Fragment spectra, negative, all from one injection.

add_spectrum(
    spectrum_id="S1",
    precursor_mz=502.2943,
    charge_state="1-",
    peaks={78.9582: (9, "O3P-"), 107.8707: 4, 194.0508: 3, 214.0488: (6, "C5H13NO6P-"), 301.7787: 7, 301.8156: 6, 305.2488: (100, "C20H33O2-"), 502.2940: (11, "precursor")}
)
Level 3: LPE 20:3 | C25H46NO7P | [M-H]-. Double-bond position and branching are not determined. tR 98 s. Energy setting: 40.

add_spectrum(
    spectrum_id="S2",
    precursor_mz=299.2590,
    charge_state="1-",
    peaks={59.0125: 3, 211.2671: 2, 217.0009: 2, 251.2384: (3, "C17H31O- (CH4O2 lost)"), 253.2539: (51, "C17H33O- (CH2O2 lost)"), 299.2589: (100, "precursor")}
)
Composition C18H35O3-; not identified further. (p = 0.92). tR 99 s. Energy setting: 40.

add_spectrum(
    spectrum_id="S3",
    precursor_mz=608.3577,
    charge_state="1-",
    peaks={59.0126: 21, 78.9583: (9, "O3P-"), 145.8636: 8, 162.1433: 8, 281.2483: (100, "C18H33O2-"), 301.8056: 20, 534.3206: (34, "C26H49NO8P- (C3H6O2 lost)")}
)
Composition C29H55NO10P-; not identified further. (p = 0.92). tR 112 s. Energy setting: 40.

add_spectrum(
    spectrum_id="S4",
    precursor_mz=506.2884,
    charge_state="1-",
    peaks={78.9578: 13, 140.0107: (10, "C2H7NO4P-"), 242.0445: 4, 281.2486: (100, "C18H33O2-"), 506.2872: (9, "precursor")}
)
Likely formula C24H46NO8P ([M-H]-, ion C24H45NO8P-). (p = 0.98). tR 119 s. Energy setting: 40.
Candidates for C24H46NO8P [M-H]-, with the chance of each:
  CCCCCCCCC=CCCCCCCCC(=O)OCC(COP(=O)(O)OCCN)OC=O (in silico) (15%)
  CCCCCCCCC=CCCCCCCCC(=O)OC(COC=O)COP(=O)(O)OCCN (in silico) (8%)
  other (77%)

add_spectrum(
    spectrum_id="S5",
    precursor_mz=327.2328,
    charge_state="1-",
    peaks={59.0126: 22, 78.0508: 4, 117.0704: (4, "C9H9-"), 222.2379: 3, 229.1965: (13, "C17H25- (C5H6O2 lost)"), 283.2429: (58, "C21H31- (CO2 lost)"), 301.8002: 6, 322.2459: 3, 327.2328: (100, "precursor")}
)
Lipid FA 22:6 (C22H32O2, [M-H]-); chains and positions are not fixed. (p = 0.94). tR 120 s. Energy setting: 40.

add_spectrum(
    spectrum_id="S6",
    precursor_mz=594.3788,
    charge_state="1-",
    peaks={106.8783: 29, 301.7899: 45, 305.2504: 32, 309.2797: (100, "C20H37O2-"), 315.7191: 31, 534.3535: 65, 557.7386: 29}
)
lysophosphatidylcholine; LPC 20:1; C28H56NO7P; [M+HCOO]-. Double-bond position and branching are not determined. tR 160 s. Energy setting: 40.

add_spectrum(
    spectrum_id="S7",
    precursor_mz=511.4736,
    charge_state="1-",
    peaks={65.9086: 11, 152.9055: 12, 255.2326: (100, "C16H31O2-"), 301.7956: 25}
)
Composition C32H63O4-; not identified further. (p = 0.95). tR 169 s. Energy setting: 40.

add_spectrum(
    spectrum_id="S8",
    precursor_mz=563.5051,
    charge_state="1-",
    peaks={62.9636: 10, 217.0664: 12, 281.2485: (100, "C18H33O2-"), 301.7825: 24, 443.7843: 11, 463.5611: 12, 497.0460: 11}
)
Composition C36H67O4-; not identified further. (p = 0.92). tR 180 s. Energy setting: 40.

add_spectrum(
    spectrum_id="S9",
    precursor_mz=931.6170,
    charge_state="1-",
    peaks={96.9589: 62, 465.3041: (100, "C27H45O4S-")}
)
Composition C54H91O8S2-; not identified further. This ion alone may not settle the call. (p = 0.98). tR 185 s. Energy setting: 40.

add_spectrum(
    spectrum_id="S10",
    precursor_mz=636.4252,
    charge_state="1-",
    peaks={61.9873: 27, 301.7827: 20, 337.3113: (100, "C22H41O2-"), 363.7629: 16, 443.4991: 16, 562.3850: 26}
)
Composition C32H63NO9P-; not identified further. (p = 0.92). tR 196 s. Energy setting: 40.

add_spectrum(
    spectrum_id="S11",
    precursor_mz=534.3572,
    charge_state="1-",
    peaks={78.9578: 19, 90.0691: 6, 170.9630: 7, 196.0366: 11, 301.7835: 12, 323.1548: 8, 337.3109: (100, "C22H41O2-"), 534.3579: (41, "precursor")}
)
LPE 22:1, C27H54NO7P, [M-H]-; lysophosphatidylethanolamine by its class-specific fragments. tR 202 s. Energy setting: 40.

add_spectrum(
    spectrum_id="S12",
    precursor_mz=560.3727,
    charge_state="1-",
    peaks={61.9872: 13, 63.9671: 10, 78.9577: 15, 142.0578: 11, 195.9554: 11, 196.0370: (15, "C5H11NO5P-"), 201.7706: 11, 301.7932: 22, 363.3260: (100, "C24H43O2-"), 560.3733: (42, "precursor")}
)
[M-H]- of LPE 24:2, C29H56NO7P (rule-based lipid annotation). tR 207 s. Energy setting: 40.

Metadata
Species: Homo sapiens
Acquired on: Thermo Q Exactive HF hybrid Orbitrap
Preparation in this study: Cells washed in PBS, scraped, extracted in ice-cold methanol with internal lipid standards; HILIC metabolomics and lipidomics on Q Exactive HF, positive and negative mode separately, full MS-ddMS2.
This injection: time: 4 days; material: A549 cells; strain: A549; treatment: mock infection (DMEM only)
Title: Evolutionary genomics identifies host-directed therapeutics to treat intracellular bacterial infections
